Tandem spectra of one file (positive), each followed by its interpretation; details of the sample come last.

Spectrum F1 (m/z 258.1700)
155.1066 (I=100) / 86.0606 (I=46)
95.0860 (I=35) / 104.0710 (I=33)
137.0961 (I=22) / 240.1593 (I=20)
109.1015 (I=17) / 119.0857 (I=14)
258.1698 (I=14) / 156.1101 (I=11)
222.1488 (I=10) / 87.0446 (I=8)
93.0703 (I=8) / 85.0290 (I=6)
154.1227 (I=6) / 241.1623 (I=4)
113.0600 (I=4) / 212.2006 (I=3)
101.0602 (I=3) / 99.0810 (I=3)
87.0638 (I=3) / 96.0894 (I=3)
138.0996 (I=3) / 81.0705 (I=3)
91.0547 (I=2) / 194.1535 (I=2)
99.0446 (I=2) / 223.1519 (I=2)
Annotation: Likely formula C13H23NO4 ([M+H]+, ion C13H24NO4+). It comes off at 3.1 min.
Fragment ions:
  m/z 258.1698 precursor
  m/z 240.1593 C13H22NO3+ loss of H2O
  m/z 222.1488 C13H20NO2+ loss of 2 H2O
  m/z 155.1066 C9H15O2+
  m/z 154.1227 C9H16NO+
  m/z 137.0961 C9H13O+
  m/z 119.0857 C9H11+
  m/z 109.1015 C8H13+
  m/z 104.0710 C4H10NO2+
  m/z 95.0860 C7H11+
  m/z 93.0703 C7H9+
  m/z 87.0446 C4H7O2+
  m/z 86.0606 C4H8NO+
  m/z 85.0290 C4H5O2+

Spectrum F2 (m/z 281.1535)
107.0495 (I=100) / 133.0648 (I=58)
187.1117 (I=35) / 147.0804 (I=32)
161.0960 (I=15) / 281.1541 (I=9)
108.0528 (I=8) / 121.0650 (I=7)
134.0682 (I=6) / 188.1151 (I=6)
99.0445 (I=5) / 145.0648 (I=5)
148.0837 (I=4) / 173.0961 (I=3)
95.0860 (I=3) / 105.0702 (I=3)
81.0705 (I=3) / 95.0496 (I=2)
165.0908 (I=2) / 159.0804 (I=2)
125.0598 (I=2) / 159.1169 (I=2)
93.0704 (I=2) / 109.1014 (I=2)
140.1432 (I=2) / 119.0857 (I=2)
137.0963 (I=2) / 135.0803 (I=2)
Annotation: The ion is C19H21O2+. It comes off at 2.8 min.
Fragment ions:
  m/z 281.1541 precursor
  m/z 187.1117 C13H15O+ loss of C6H6O
  m/z 161.0960 C11H13O+
  m/z 147.0804 C10H11O+
  m/z 145.0648 C10H9O+
  m/z 133.0648 C9H9O+
  m/z 121.0650 C8H9O+
  m/z 107.0495 C7H7O+
  m/z 99.0445 C5H7O2+

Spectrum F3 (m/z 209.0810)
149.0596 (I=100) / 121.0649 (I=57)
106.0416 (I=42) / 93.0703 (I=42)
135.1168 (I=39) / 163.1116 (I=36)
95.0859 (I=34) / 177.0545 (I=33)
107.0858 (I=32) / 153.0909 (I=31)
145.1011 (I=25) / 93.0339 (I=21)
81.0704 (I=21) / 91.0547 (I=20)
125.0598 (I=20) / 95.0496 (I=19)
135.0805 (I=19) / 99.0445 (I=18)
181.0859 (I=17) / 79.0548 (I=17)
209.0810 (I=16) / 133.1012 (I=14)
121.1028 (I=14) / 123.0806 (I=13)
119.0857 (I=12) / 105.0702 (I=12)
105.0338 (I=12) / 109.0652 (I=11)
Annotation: The ion is C11H13O4+. It comes off at 3.4 min.
Fragment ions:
  m/z 209.0810 precursor
  m/z 181.0859 C10H13O3+ loss of CO
  m/z 177.0545 C10H9O3+ loss of CH4O
  m/z 153.0909 C9H13O2+ loss of C2O2
  m/z 149.0596 C9H9O2+ loss of C2H4O2
  m/z 125.0598 C7H9O2+ loss of C4H4O2
  m/z 123.0806 C8H11O+ loss of C3H2O3
  m/z 121.0649 C8H9O+ loss of C3H4O3
  m/z 119.0857 C9H11+ loss of C2H2O4
  m/z 109.0652 C7H9O+
  m/z 107.0858 C8H11+
  m/z 106.0416 C7H6O+•
  m/z 105.0702 C8H9+
  m/z 105.0338 C7H5O+
  m/z 99.0445 C5H7O2+
  m/z 95.0859 C7H11+
  m/z 95.0496 C6H7O+
  m/z 93.0703 C7H9+
  m/z 93.0339 C6H5O+
  m/z 91.0547 C7H7+
  m/z 81.0704 C6H9+
  m/z 79.0548 C6H7+

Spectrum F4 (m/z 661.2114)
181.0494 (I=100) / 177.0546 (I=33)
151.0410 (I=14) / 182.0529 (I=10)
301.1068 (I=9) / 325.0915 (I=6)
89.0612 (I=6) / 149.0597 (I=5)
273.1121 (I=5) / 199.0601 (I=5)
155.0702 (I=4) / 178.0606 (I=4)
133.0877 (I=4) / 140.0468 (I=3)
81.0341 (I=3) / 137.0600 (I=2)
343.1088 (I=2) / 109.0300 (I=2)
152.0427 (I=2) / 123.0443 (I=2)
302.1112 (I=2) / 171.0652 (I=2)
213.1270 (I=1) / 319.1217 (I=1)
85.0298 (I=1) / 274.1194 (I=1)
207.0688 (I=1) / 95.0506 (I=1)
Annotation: The ion is C32H37O15+. It comes off at 2.9 min.
Fragment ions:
  m/z 325.0915 C15H17O8+
  m/z 301.1068 C17H17O5+
  m/z 273.1121 C16H17O4+
  m/z 199.0601 C9H11O5+
  m/z 181.0494 C9H9O4+
  m/z 177.0546 C10H9O3+
  m/z 155.0702 C8H11O3+
  m/z 149.0597 C9H9O2+

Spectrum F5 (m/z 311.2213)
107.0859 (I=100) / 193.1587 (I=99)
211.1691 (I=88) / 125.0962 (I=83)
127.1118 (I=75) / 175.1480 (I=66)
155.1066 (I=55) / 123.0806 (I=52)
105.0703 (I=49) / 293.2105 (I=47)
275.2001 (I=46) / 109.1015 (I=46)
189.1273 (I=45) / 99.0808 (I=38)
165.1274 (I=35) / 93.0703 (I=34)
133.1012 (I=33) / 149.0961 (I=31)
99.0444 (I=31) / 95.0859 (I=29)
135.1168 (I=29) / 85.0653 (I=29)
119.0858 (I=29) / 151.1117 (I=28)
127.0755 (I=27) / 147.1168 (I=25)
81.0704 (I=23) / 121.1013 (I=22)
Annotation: The ion is C18H31O4+. It comes off at 3.4 min.
Fragment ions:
  m/z 293.2105 C18H29O3+ loss of H2O
  m/z 275.2001 C18H27O2+ loss of 2 H2O
  m/z 211.1691 C13H23O2+
  m/z 193.1587 C13H21O+
  m/z 175.1480 C13H19+
  m/z 165.1274 C11H17O+
  m/z 155.1066 C9H15O2+
  m/z 151.1117 C10H15O+
  m/z 149.0961 C10H13O+
  m/z 147.1168 C11H15+
  m/z 135.1168 C10H15+
  m/z 127.1118 C8H15O+
  m/z 127.0755 C7H11O2+
  m/z 125.0962 C8H13O+
  m/z 123.0806 C8H11O+
  m/z 121.1013 C9H13+
  m/z 119.0858 C9H11+
  m/z 109.1015 C8H13+
  m/z 107.0859 C8H11+
  m/z 105.0703 C8H9+
  m/z 99.0808 C6H11O+
  m/z 99.0444 C5H7O2+
  m/z 95.0859 C7H11+
  m/z 93.0703 C7H9+
  m/z 85.0653 C5H9O+
  m/z 81.0704 C6H9+

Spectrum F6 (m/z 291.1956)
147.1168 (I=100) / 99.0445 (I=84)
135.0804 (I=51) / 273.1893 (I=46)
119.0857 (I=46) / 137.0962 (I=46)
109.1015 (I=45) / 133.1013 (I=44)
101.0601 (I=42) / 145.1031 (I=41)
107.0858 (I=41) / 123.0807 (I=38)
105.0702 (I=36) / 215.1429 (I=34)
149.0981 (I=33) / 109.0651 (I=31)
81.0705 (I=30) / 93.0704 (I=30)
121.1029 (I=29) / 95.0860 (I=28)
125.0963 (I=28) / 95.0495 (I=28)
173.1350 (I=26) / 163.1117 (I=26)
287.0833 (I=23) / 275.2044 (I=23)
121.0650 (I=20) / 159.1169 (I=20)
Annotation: Likely formula C18H26O3 ([M+H]+, ion C18H27O3+). It comes off at 3.2 min.
Fragment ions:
  m/z 215.1429 C15H19O+ loss of C3H8O2
  m/z 163.1117 C11H15O+
  m/z 159.1169 C12H15+
  m/z 147.1168 C11H15+
  m/z 137.0962 C9H13O+
  m/z 125.0963 C8H13O+
  m/z 123.0807 C8H11O+
  m/z 121.0650 C8H9O+
  m/z 119.0857 C9H11+
  m/z 109.1015 C8H13+
  m/z 109.0651 C7H9O+
  m/z 107.0858 C8H11+
  m/z 105.0702 C8H9+
  m/z 101.0601 C5H9O2+
  m/z 99.0445 C5H7O2+
  m/z 95.0860 C7H11+
  m/z 95.0495 C6H7O+
  m/z 93.0704 C7H9+
  m/z 81.0705 C6H9+

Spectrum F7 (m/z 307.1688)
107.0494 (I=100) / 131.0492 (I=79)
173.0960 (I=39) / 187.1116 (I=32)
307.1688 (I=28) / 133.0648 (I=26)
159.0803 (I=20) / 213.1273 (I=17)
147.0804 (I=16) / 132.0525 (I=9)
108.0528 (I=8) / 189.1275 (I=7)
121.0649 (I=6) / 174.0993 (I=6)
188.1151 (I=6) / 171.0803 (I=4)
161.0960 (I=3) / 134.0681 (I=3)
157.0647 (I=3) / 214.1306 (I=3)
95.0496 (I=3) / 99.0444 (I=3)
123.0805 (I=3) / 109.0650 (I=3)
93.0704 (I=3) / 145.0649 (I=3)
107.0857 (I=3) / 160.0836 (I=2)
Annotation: The ion is C21H23O2+. It comes off at 3.3 min.
Fragment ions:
  m/z 307.1688 precursor
  m/z 213.1273 C15H17O+ loss of C6H6O
  m/z 189.1275 C13H17O+
  m/z 187.1116 C13H15O+
  m/z 173.0960 C12H13O+
  m/z 159.0803 C11H11O+
  m/z 147.0804 C10H11O+
  m/z 133.0648 C9H9O+
  m/z 131.0492 C9H7O+
  m/z 121.0649 C8H9O+
  m/z 107.0494 C7H7O+

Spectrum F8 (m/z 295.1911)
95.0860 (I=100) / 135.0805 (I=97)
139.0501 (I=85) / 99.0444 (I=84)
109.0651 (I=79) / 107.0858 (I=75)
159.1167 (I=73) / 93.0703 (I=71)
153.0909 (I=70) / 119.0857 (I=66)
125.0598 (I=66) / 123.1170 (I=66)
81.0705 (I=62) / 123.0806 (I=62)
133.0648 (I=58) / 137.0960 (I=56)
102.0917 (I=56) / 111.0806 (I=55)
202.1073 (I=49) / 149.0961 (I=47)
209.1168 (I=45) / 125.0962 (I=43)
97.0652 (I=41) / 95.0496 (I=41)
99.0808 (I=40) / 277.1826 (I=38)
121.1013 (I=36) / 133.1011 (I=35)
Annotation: Likely formula C17H26O4 ([M+H]+, ion C17H27O4+). It comes off at 2.8 min.
Fragment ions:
  m/z 209.1168 C12H17O3+ loss of C5H10O
  m/z 159.1167 C12H15+
  m/z 153.0909 C9H13O2+
  m/z 149.0961 C10H13O+
  m/z 137.0960 C9H13O+
  m/z 133.0648 C9H9O+
  m/z 125.0962 C8H13O+
  m/z 125.0598 C7H9O2+
  m/z 123.1170 C9H15+
  m/z 123.0806 C8H11O+
  m/z 121.1013 C9H13+
  m/z 119.0857 C9H11+
  m/z 111.0806 C7H11O+
  m/z 109.0651 C7H9O+
  m/z 107.0858 C8H11+
  m/z 99.0808 C6H11O+
  m/z 99.0444 C5H7O2+
  m/z 97.0652 C6H9O+
  m/z 95.0860 C7H11+
  m/z 95.0496 C6H7O+
  m/z 93.0703 C7H9+
  m/z 81.0705 C6H9+

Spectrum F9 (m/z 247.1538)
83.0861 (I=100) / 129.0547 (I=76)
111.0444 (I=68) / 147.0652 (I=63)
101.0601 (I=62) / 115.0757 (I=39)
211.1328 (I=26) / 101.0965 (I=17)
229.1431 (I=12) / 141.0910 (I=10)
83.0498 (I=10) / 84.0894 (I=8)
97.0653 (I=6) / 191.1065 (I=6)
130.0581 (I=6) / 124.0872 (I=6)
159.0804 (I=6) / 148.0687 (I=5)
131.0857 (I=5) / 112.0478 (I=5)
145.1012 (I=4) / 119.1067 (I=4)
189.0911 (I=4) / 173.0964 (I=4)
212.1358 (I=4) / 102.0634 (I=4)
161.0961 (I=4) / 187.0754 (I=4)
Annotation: Likely formula C12H22O5 ([M+H]+, ion C12H23O5+). It comes off at 3.0 min.
Fragment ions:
  m/z 229.1431 C12H21O4+ loss of H2O
  m/z 211.1328 C12H19O3+ loss of 2 H2O
  m/z 159.0804 C11H11O+ loss of CH12O4
  m/z 147.0652 C6H11O4+
  m/z 145.1012 C11H13+
  m/z 141.0910 C8H13O2+
  m/z 131.0857 C10H11+
  m/z 129.0547 C6H9O3+
  m/z 119.1067 C6H15O2+
  m/z 115.0757 C6H11O2+
  m/z 111.0444 C6H7O2+
  m/z 101.0965 C6H13O+
  m/z 101.0601 C5H9O2+
  m/z 97.0653 C6H9O+
  m/z 83.0861 C6H11+
  m/z 83.0498 C5H7O+
Structure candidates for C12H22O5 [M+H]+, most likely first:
  6-(6-hydroxyhexoxy)-6-oxohexanoic acid, O=C(O)CCCCC(=O)OCCCCCCO (in silico) 0.06
  6-(3-hydroxyhexoxy)-6-oxohexanoic acid, CCCC(O)CCOC(=O)CCCCC(=O)O 0.06
  6-(4-hydroxyhexoxy)-6-oxohexanoic acid, CCC(O)CCCOC(=O)CCCCC(=O)O 0.04
  6-(2-hydroxyhexoxy)-6-oxohexanoic acid, CCCCC(O)COC(=O)CCCCC(=O)O 0.04
  other 0.80

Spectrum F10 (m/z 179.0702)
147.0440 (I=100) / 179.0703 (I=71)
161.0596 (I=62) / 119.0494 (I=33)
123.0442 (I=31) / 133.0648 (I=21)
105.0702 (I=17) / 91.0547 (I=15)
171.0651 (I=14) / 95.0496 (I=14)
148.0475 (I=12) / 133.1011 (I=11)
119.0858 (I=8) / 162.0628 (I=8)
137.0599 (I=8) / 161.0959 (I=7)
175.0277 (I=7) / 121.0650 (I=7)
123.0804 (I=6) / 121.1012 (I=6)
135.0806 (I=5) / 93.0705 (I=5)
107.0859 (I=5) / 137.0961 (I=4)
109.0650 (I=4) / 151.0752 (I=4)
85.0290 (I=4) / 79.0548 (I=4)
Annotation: Level 3: C10H10O3 | [M+H]+ | Coniferyl aldehyde or isomer | C(C=O)=Cc1ccc(O)c(OC)c1. Compound class: Benzenoids / Phenols. It comes off at 2.8 min.
Fragment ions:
  m/z 179.0703 precursor
  m/z 161.0596 C10H9O2+ loss of H2O
  m/z 151.0752 C9H11O2+ loss of CO
  m/z 147.0440 C9H7O2+ loss of CH4O
  m/z 137.0599 C8H9O2+ loss of C2H2O
  m/z 133.0648 C9H9O+ loss of CH2O2
  m/z 123.0804 C8H11O+ loss of C2O2
  m/z 123.0442 C7H7O2+ loss of C3H4O
  m/z 121.0650 C8H9O+ loss of C2H2O2
  m/z 119.0494 C8H7O+ loss of C2H4O2
  m/z 109.0650 C7H9O+ loss of C3H2O2
  m/z 105.0702 C8H9+ loss of C2H2O3
  m/z 95.0496 C6H7O+ loss of C4H4O2
  m/z 93.0705 C7H9+ loss of C3H2O3
  m/z 91.0547 C7H7+ loss of C3H4O3
  m/z 85.0290 C4H5O2+ loss of C6H6O
  m/z 79.0548 C6H7+

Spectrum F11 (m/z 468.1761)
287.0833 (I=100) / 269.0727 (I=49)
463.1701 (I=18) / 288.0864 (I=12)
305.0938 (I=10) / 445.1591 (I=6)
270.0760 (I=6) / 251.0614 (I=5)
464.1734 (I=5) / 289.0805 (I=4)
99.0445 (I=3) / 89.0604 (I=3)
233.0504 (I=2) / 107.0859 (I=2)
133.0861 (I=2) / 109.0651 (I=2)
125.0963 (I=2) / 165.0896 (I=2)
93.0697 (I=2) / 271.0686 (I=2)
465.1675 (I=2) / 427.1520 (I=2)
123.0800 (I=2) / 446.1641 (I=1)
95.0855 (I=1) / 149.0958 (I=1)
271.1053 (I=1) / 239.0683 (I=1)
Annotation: No annotation. It comes off at 3.1 min.

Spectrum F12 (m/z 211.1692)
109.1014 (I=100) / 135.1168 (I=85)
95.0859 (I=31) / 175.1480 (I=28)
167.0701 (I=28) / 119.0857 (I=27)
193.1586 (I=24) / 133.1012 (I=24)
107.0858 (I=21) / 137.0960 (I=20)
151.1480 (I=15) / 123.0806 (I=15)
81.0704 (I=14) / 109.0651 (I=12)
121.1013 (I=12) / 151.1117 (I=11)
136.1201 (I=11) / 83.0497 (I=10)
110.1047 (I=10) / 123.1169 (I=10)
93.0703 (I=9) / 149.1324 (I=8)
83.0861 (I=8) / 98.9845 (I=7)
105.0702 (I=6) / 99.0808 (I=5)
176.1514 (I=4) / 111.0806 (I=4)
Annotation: The ion is C13H23O2+. It comes off at 2.7 min.
Fragment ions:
  m/z 193.1586 C13H21O+ loss of H2O
  m/z 175.1480 C13H19+ loss of 2 H2O
  m/z 151.1480 C11H19+ loss of C2H4O2
  m/z 151.1117 C10H15O+ loss of C3H8O
  m/z 149.1324 C11H17+ loss of C2H6O2
  m/z 137.0960 C9H13O+ loss of C4H10O
  m/z 135.1168 C10H15+ loss of C3H8O2
  m/z 123.1169 C9H15+ loss of C4H8O2
  m/z 123.0806 C8H11O+ loss of C5H12O
  m/z 121.1013 C9H13+ loss of C4H10O2
  m/z 111.0806 C7H11O+
  m/z 109.1014 C8H13+
  m/z 109.0651 C7H9O+
  m/z 107.0858 C8H11+
  m/z 105.0702 C8H9+
  m/z 99.0808 C6H11O+
  m/z 95.0859 C7H11+
  m/z 93.0703 C7H9+
  m/z 83.0861 C6H11+
  m/z 83.0497 C5H7O+
  m/z 81.0704 C6H9+

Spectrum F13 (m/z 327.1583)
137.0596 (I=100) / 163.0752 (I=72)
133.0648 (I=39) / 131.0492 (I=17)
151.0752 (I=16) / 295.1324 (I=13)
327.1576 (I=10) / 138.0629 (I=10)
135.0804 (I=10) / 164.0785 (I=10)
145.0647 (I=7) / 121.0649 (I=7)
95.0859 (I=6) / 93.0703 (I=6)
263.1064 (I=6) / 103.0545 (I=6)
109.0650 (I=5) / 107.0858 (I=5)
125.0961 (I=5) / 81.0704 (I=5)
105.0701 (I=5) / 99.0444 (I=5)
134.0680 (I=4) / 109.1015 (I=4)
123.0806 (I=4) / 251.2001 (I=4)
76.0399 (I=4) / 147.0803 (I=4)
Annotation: The ion is C20H23O4+. It comes off at 2.9 min.
Fragment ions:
  m/z 327.1576 precursor
  m/z 295.1324 C19H19O3+ loss of CH4O
  m/z 263.1064 C18H15O2+ loss of C2H8O2
  m/z 163.0752 C10H11O2+
  m/z 151.0752 C9H11O2+
  m/z 145.0647 C10H9O+
  m/z 137.0596 C8H9O2+
  m/z 133.0648 C9H9O+
  m/z 131.0492 C9H7O+
  m/z 125.0961 C8H13O+
  m/z 123.0806 C8H11O+
  m/z 121.0649 C8H9O+
  m/z 109.1015 C8H13+
  m/z 109.0650 C7H9O+
  m/z 107.0858 C8H11+
  m/z 105.0701 C8H9+
  m/z 103.0545 C8H7+
  m/z 99.0444 C5H7O2+
  m/z 95.0859 C7H11+
  m/z 93.0703 C7H9+
  m/z 81.0704 C6H9+
Structure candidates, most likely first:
  Secoisolariciresinol, COc1cc(CC(CO)C(CO)Cc2ccc(O)c(OC)c2)ccc1O as [M+H-2H2O]+ 0.30
  COc1ccc2c(c1)CC(C1COc3ccc(OC)cc3C1)CO2 as [M+H]+ 0.03
  other 0.67

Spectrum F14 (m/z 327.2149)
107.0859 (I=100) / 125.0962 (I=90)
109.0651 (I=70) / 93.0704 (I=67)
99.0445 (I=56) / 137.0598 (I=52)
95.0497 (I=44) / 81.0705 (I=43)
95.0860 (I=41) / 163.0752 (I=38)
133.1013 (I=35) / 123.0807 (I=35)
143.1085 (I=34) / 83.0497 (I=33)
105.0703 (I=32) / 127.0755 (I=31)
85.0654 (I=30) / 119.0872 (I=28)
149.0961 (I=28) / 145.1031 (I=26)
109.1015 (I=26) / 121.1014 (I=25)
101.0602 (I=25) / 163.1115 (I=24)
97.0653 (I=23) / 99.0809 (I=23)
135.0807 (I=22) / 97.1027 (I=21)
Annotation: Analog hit: FA 18:3;O2 | [M+H-H2O]+ | delta +34.0055 | +H2O2. That gives C18H31O5+. The link is tentative. It comes off at 3.0 min.
Fragment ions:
  m/z 163.1115 C11H15O+
  m/z 149.0961 C10H13O+
  m/z 127.0755 C7H11O2+
  m/z 125.0962 C8H13O+
  m/z 123.0807 C8H11O+
  m/z 121.1014 C9H13+
  m/z 109.1015 C8H13+
  m/z 109.0651 C7H9O+
  m/z 107.0859 C8H11+
  m/z 105.0703 C8H9+
  m/z 101.0602 C5H9O2+
  m/z 97.0653 C6H9O+
  m/z 95.0860 C7H11+
  m/z 95.0497 C6H7O+
  m/z 93.0704 C7H9+
  m/z 85.0654 C5H9O+
  m/z 83.0497 C5H7O+
  m/z 81.0705 C6H9+

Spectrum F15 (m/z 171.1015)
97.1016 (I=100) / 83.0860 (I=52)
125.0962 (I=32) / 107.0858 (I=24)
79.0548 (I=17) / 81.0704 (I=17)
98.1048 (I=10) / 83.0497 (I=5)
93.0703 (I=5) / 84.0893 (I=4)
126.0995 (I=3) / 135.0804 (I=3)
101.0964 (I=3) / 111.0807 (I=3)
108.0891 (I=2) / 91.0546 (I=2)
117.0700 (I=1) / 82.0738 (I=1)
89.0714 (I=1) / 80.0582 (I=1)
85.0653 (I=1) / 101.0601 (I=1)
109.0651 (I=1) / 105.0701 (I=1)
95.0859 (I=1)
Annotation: The ion is C9H15O3+. It comes off at 2.8 min.
Fragment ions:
  m/z 125.0962 C8H13O+ loss of CH2O2
  m/z 107.0858 C8H11+ loss of CH2O2 + H2O
  m/z 97.1016 C7H13+ loss of C2H2O3
  m/z 93.0703 C7H9+ loss of C2H6O3
  m/z 83.0860 C6H11+ loss of C3H4O3
  m/z 83.0497 C5H7O+ loss of C4H8O2
  m/z 81.0704 C6H9+ loss of C3H6O3
  m/z 79.0548 C6H7+ loss of C3H8O3

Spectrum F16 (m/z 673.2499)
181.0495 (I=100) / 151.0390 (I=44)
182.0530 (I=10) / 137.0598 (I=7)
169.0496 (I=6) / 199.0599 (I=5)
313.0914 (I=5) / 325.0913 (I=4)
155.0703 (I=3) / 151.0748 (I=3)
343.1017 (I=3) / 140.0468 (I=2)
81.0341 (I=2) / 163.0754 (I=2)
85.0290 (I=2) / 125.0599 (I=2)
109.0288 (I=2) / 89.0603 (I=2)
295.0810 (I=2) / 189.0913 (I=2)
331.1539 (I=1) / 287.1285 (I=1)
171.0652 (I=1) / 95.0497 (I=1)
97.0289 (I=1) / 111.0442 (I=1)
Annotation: The ion is C34H41O14+. It comes off at 3.1 min.
Fragment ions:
  m/z 313.0914 C14H17O8+
  m/z 199.0599 C9H11O5+
  m/z 181.0495 C9H9O4+
  m/z 169.0496 C8H9O4+
  m/z 151.0390 C8H7O3+
  m/z 137.0598 C8H9O2+

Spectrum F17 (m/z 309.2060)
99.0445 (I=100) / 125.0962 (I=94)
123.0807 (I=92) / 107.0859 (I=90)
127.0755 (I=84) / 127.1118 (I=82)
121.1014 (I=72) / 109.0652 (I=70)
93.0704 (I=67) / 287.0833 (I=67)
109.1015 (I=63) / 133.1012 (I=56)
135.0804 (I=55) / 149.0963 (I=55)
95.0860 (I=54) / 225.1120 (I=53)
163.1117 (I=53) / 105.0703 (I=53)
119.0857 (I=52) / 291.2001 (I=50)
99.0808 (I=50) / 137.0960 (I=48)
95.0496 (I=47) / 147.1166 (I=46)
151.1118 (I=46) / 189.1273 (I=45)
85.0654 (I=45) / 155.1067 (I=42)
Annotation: The ion is C18H29O4+. It comes off at 3.1 min.
Fragment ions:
  m/z 225.1120 C12H17O4+ loss of C6H12
  m/z 189.1273 C13H17O+
  m/z 163.1117 C11H15O+
  m/z 155.1067 C9H15O2+
  m/z 151.1118 C10H15O+
  m/z 149.0963 C10H13O+
  m/z 147.1166 C11H15+
  m/z 137.0960 C9H13O+
  m/z 127.1118 C8H15O+
  m/z 127.0755 C7H11O2+
  m/z 125.0962 C8H13O+
  m/z 123.0807 C8H11O+
  m/z 121.1014 C9H13+
  m/z 119.0857 C9H11+
  m/z 109.1015 C8H13+
  m/z 109.0652 C7H9O+
  m/z 107.0859 C8H11+
  m/z 105.0703 C8H9+
  m/z 99.0808 C6H11O+
  m/z 99.0445 C5H7O2+
  m/z 95.0860 C7H11+
  m/z 95.0496 C6H7O+
  m/z 93.0704 C7H9+
  m/z 85.0654 C5H9O+

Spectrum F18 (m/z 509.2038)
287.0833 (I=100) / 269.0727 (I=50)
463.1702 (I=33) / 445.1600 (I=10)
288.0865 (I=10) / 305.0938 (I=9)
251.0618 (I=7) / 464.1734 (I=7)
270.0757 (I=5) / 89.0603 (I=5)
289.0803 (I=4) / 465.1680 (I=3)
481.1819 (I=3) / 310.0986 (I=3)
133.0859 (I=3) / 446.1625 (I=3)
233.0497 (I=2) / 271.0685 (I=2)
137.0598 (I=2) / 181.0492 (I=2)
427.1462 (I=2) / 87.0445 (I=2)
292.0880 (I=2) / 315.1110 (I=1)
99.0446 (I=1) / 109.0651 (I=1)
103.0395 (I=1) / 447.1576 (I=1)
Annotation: Unknown. It comes off at 3.1 min.

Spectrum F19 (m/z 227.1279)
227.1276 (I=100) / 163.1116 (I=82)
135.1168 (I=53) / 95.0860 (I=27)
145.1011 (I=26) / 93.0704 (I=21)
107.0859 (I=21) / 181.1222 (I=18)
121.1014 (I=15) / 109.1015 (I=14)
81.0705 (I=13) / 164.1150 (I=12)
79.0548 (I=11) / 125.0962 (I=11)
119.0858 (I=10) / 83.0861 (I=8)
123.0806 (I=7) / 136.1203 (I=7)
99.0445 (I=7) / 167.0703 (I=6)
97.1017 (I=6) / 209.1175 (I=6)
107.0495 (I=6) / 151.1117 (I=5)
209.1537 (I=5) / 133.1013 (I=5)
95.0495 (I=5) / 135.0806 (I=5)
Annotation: The ion is C12H19O4+. It comes off at 3.4 min.
Fragment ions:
  m/z 227.1276 precursor
  m/z 209.1175 C12H17O3+ loss of H2O
  m/z 181.1222 C11H17O2+ loss of CH2O2
  m/z 167.0703 C9H11O3+ loss of C3H8O
  m/z 163.1116 C11H15O+ loss of CH2O2 + H2O
  m/z 151.1117 C10H15O+ loss of C2H4O3
  m/z 145.1011 C11H13+ loss of CH6O4
  m/z 135.1168 C10H15+ loss of C2H4O4
  m/z 125.0962 C8H13O+
  m/z 123.0806 C8H11O+
  m/z 121.1014 C9H13+
  m/z 119.0858 C9H11+
  m/z 109.1015 C8H13+
  m/z 107.0859 C8H11+
  m/z 107.0495 C7H7O+
  m/z 99.0445 C5H7O2+
  m/z 97.1017 C7H13+
  m/z 95.0860 C7H11+
  m/z 95.0495 C6H7O+
  m/z 93.0704 C7H9+
  m/z 83.0861 C6H11+
  m/z 81.0705 C6H9+
  m/z 79.0548 C6H7+

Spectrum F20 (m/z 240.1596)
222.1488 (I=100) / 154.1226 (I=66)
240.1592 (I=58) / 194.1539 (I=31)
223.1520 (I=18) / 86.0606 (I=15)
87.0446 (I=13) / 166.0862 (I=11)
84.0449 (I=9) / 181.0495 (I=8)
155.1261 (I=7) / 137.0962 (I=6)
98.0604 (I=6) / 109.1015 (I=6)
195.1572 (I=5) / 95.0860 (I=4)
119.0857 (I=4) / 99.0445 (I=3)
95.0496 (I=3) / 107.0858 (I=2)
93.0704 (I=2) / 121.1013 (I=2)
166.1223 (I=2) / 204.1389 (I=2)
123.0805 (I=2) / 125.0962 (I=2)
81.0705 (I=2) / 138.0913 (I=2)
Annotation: The ion is C13H22NO3+. It comes off at 3.1 min.
Fragment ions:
  m/z 240.1592 precursor
  m/z 222.1488 C13H20NO2+ loss of H2O
  m/z 194.1539 C12H20NO+ loss of CH2O2
  m/z 166.0862 C9H12NO2+ loss of C4H10O
  m/z 154.1226 C9H16NO+ loss of C4H6O2
  m/z 137.0962 C9H13O+
  m/z 109.1015 C8H13+
  m/z 98.0604 C5H8NO+
  m/z 95.0860 C7H11+
  m/z 87.0446 C4H7O2+
  m/z 86.0606 C4H8NO+
  m/z 84.0449 C4H6NO+

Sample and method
Source given for the study: environmental samples
Acquired on: Q Exactive
Preparation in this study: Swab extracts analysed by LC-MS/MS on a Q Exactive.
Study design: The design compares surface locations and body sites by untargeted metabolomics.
Material: car surface swab
Data set: MS Human habitat Group 3
